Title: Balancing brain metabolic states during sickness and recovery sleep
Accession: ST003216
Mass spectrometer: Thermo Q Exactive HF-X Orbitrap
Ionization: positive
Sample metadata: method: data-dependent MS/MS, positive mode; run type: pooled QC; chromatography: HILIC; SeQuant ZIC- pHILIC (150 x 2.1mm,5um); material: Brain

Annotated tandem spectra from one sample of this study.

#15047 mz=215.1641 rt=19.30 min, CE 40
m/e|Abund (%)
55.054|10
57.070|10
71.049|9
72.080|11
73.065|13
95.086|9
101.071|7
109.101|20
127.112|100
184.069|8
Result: The ion is C12H23O3+.
Peaks:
- m/z 55.054 C4H7+
- m/z 57.070 C4H9+
- m/z 71.049 C4H7O+
- m/z 73.065 C4H9O+
- m/z 95.086 C7H11+
- m/z 109.101 C8H13+
- m/z 127.112 C8H15O+

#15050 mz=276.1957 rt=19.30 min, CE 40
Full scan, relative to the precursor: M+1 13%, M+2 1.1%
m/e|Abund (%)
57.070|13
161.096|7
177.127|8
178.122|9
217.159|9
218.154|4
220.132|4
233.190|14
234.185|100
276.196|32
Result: The ion is C17H26NO2+.
Peaks:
- m/z 57.070 C4H9+
- m/z 161.096 C11H13O+
- m/z 177.127 C12H17O+
- m/z 178.122 C11H16NO+
- m/z 217.159 C15H21O+
- m/z 233.190 C16H25O+
- m/z 234.185 C15H24NO+
- m/z 276.196 precursor

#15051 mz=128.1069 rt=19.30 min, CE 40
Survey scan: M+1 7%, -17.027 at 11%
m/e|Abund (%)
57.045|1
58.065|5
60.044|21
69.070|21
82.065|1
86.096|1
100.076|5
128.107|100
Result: The ion is C7H14NO+.
Peaks:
- m/z 58.065 C3H8N+
- m/z 60.044 C2H6NO+
- m/z 69.070 C5H9+
- m/z 82.065 C5H8N+
- m/z 86.096 C5H12N+
- m/z 100.076 C5H10NO+
- m/z 128.107 precursor

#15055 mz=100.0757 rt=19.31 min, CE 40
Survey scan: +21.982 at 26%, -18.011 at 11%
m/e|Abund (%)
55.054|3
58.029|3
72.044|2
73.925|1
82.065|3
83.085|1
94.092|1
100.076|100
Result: The ion is C5H10NO+.
Peaks:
- m/z 55.054 C4H7+
- m/z 58.029 C2H4NO+
- m/z 72.044 C3H6NO+
- m/z 82.065 C5H8N+
- m/z 100.076 precursor

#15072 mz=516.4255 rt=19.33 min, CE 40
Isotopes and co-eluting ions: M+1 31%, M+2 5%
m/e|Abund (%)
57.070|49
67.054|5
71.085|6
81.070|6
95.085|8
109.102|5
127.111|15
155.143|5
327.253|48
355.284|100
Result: Ion C29H58NO6+, likely [M+NH4]+ of C29H54O6; structure open. Likely class: Glycerolipids.
Peaks:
- m/z 57.070 C4H9+
- m/z 67.054 C5H7+
- m/z 71.085 C5H11+
- m/z 81.070 C6H9+
- m/z 95.085 C7H11+
- m/z 109.102 C8H13+
- m/z 127.111 C8H15O+
- m/z 155.143 C10H19O+
- m/z 327.253 C19H35O4+
- m/z 355.284 C21H39O4+
